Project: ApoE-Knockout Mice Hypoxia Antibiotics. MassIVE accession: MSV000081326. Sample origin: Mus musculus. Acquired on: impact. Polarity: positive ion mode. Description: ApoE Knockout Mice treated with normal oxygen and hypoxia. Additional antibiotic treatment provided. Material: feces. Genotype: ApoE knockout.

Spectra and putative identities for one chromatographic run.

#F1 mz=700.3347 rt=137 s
124.076 92 C7H10NO+
134.097 86 C9H12N+
180.102 723 C10H14NO2+
181.105 56
205.135 54 C12H17N2O+
243.151 245 C15H19N2O+
273.090 112
273.160 41 C16H21N2O2+
285.090 170
285.160 385
286.164 61
287.105 647
288.110 72
303.170 253 C17H23N2O3+
304.169 53
305.185 33
330.219 63
398.178 45
410.096 36
410.174 999
411.176 187
412.181 105
450.167 33
451.177 50
452.181 40
575.253 158 C28H39N4O7S+ (C7H11NO lost)
576.249 76
577.261 54
Interpretation: Likely formula C35H49N5O8S ([M+H]+, ion C35H50N5O8S+). Class: Tetrapyrroles and derivatives.
Candidates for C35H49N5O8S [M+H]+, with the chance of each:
CCC1=C(C)C(Cc2[nH]c(Cc3[nH]c(CC4NC(=O)C(C)=C4CC)c(C)c3CCC(=O)O)c(CCC(=O)NCCS(=O)(=O)O)c2C)NC1=O (in silico), p=0.06
CCC1=C(C)C(Cc2[nH]c(Cc3[nH]c(CC4NC(=O)C(C)=C4CC)c(C)c3CCC(=O)NCCS(=O)(=O)O)c(CCC(=O)O)c2C)NC1=O (in silico), p=0.05
something else, p=0.89

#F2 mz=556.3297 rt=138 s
95.088 244
126.022 302 C2H8NO3S+
135.118 276
145.101 346 C11H13+
147.118 235 C11H15+
159.116 531 C12H15+
161.133 557 C12H17+
173.132 239 C13H17+
175.151 311 C10H23S+
185.132 318 C14H17+
187.150 252 C14H19+
199.147 504 C15H19+
209.133 273 C16H17+
211.150 341 C16H19+
251.180 332 C19H23+
253.195 415 C19H25+
269.189 742 C19H25O+
349.287 340 C26H37+
359.273 241 C27H35+ (C2H15NO7S lost)
367.296 660
377.284 999 C27H37O+ (C2H13NO6S lost)
378.288 485
379.295 247
395.294 670 C27H39O2+ (C2H11NO5S lost)
502.297 899 C29H44NO4S+ (3 H2O lost)
503.299 380
504.307 276
520.306 719 C29H46NO5S+ (2 H2O lost)
Interpretation: Level 3: related to the [M+H]+ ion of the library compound, CC(C=CC(=O)NCCS(=O)(=O)O)C1CCC2C3C(O)C(O)C4CC(O)CCC4(C)C3CCC12C, with +C3H6 (+42.0470 Da). Formula C29H49NO7S, [M+H]+. The link is tentative.

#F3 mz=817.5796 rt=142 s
161.130 32
199.147 23
207.138 30
245.156 36
247.169 28
261.183 47 C17H25O2+
335.238 28
337.252 57 C24H33O+
353.247 110 C24H33O2+
354.252 28
355.263 514 C24H35O2+
356.267 165
357.267 24
371.258 167 C24H35O3+
372.261 52
373.273 999 C24H37O3+
374.275 222
375.280 23
387.251 23
389.267 99 C24H37O4+
390.269 30
391.279 23
407.279 45 C24H39O5+
Interpretation: Tentative composition C48H81O10+.
Candidates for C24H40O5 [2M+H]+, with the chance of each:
Muricholic acid, CC(CCC(=O)O)C1CCC2C3C(O)C(O)C4CC(O)CCC4(C)C3CCC12C, p=0.21
something else, p=0.79

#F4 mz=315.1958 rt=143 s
107.086 184 C8H11+
129.070 197 C10H9+ (C10H18O3 lost)
133.104 114
141.071 186 C11H9+ (C9H18O3 lost)
143.088 133
149.097 135 C10H13O+ (C10H14O2 lost)
165.069 197 C13H9+ (C7H18O3 lost)
167.083 134
169.101 138 C13H13+ (C7H14O3 lost)
171.118 159 C13H15+ (C7H12O3 lost)
181.102 250 C14H13+ (C6H14O3 lost)
182.107 133
183.117 120 C14H15+ (C6H12O3 lost)
185.134 152 C14H17+ (C6H10O3 lost)
195.117 999 C15H15+ (C5H12O3 lost)
196.121 283
199.114 140 C14H15O+ (C6H12O2 lost)
199.147 113
207.113 159
209.133 618 C16H17+ (C4H10O3 lost)
210.137 131
213.125 158
223.146 193
229.135 113
236.154 158
251.179 670 C19H23+ (CH2O2 + H2O lost)
252.183 133
269.192 347 C19H25O+ (CH2O2 lost)
Interpretation: Ion formula C20H27O3+; adduct and structure open.
Candidates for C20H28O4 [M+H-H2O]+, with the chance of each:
CC(C)(O)c1ccc2c(c1)C(O)CC1C(C)(C(=O)O)CCCC21C, p=0.10
something else, p=0.90

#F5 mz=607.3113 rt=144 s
148.077 378 C9H10NO+
149.081 37
150.092 75 C9H12NO+
166.087 999 C9H12NO2+
167.090 94
168.102 155 C9H14NO2+
180.103 430 C10H14NO2+
273.161 164 C16H21N2O2+
275.176 38
291.170 243 C16H23N2O3+
292.175 43
293.185 108
301.155 143 C17H21N2O3+
303.170 117 C17H23N2O3+
305.150 46 C16H21N2O4+
341.148 38
343.165 78 C19H23N2O4+
344.172 44 C16H26NO7+
346.152 61
347.158 98 C13H23N4O7+
359.159 191
360.163 54
361.174 46
464.214 42
470.225 59
482.227 74 C26H32N3O6+ (C7H11NO lost)
483.226 47
484.246 92
Interpretation: Likely formula C33H42N4O7 ([M+H]+, ion C33H43N4O7+). Class: Tetrapyrroles and derivatives.

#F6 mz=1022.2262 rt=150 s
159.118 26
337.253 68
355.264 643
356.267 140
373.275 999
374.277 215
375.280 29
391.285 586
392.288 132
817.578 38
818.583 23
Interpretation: No annotation.

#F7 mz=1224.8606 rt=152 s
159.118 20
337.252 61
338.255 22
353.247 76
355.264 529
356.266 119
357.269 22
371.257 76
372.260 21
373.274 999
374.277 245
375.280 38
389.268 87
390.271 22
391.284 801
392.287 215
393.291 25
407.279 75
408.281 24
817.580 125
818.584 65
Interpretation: Unassigned.

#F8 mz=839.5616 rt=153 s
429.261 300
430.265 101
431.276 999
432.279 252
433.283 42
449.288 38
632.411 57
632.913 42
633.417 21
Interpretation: Ion formula C48H80NaO10+; adduct and structure open.

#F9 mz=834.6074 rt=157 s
337.252 22
355.264 620 C24H35O2+
356.267 119
373.275 999 C24H37O3+
374.277 210
375.279 27
391.284 61 C24H39O4+
426.321 184 C24H44NO5+
427.323 37
Interpretation: Ion formula C48H84NO10+; adduct and structure open.

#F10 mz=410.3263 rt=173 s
95.085 141 C7H11+
107.085 154 C8H11+
109.101 177 C8H13+
121.102 157 C9H13+
133.102 157 C10H13+
135.117 237 C10H15+
145.103 133
147.117 349 C11H15+
149.132 182 C11H17+
159.119 242
161.133 176 C12H17+
175.148 226 C13H19+
181.122 138
185.134 145
187.148 130 C14H19+
201.164 236 C15H21+
213.162 125
215.180 280 C16H23+ (C8H21NO4 lost)
243.211 143
261.183 123
263.201 117
275.202 142
321.259 130 C24H33+ (H11NO4 lost)
337.252 253
338.257 152
355.263 406
357.278 999 C24H37O2+ (2 H2O + NH3 lost)
358.284 286
Interpretation: Tentative: Deoxycholic acid (C24H40O4, [M+NH4]+), CC(CCC(=O)O)C1CCC2C3CCC4CC(O)CCC4(C)C3CC(O)C12C, or a close isomer. The spectrum does not separate it from ChenoDeoxyCholic acid (CC(CCC(=O)O)C1CCC2C3C(O)CC4CC(O)CCC4(C)C3CCC12C).

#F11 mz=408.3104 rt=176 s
107.086 99 C8H11+
109.102 75 C8H13+
121.101 57 C9H13+
133.103 73
145.102 478 C11H13+
147.117 130 C11H15+
149.133 162 C11H17+
159.117 104 C12H15+
161.134 127 C12H17+
173.133 66 C13H17+
185.133 88 C14H17+
187.149 72 C14H19+
199.150 190 C15H19+
201.164 145 C15H21+
213.164 134 C16H21+ (C8H21NO4 lost)
215.180 164 C16H23+ (C8H19NO4 lost)
227.144 63
227.181 113
245.154 111
309.258 999 C23H33+ (CH9NO4 lost)
310.261 227
319.242 118
337.253 253 C24H33O+ (H9NO3 lost)
338.255 74
355.262 693 C24H35O2+ (2 H2O + NH3 lost)
356.267 143
357.277 71
373.274 159 C24H37O3+ (H2O + NH3 lost)
Interpretation: C24H38O4, [M+NH4]+: 12-Ketolithocholic acid or an isomer (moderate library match). CC(CCC(=O)O)C1CCC2C3CCC4CC(O)CCC4(C)C3CC(=O)C12C

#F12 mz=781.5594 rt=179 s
135.117 28
145.103 40 C11H13+
149.135 24
163.148 25
193.124 25
201.165 27
215.180 53 C16H23+
223.151 25
245.154 34
255.176 44 C18H23O+
259.172 28
261.180 26
309.258 456 C23H33+
310.260 137
319.242 32
327.274 41
337.252 199 C24H33O+
338.255 71
339.275 26
355.263 999 C24H35O2+
356.266 171
357.276 86
358.284 30
373.273 730 C24H37O3+
374.276 209
388.311 26
391.284 292 C24H39O4+
392.291 75
Interpretation: Ion formula C48H77O8+; adduct and structure open.
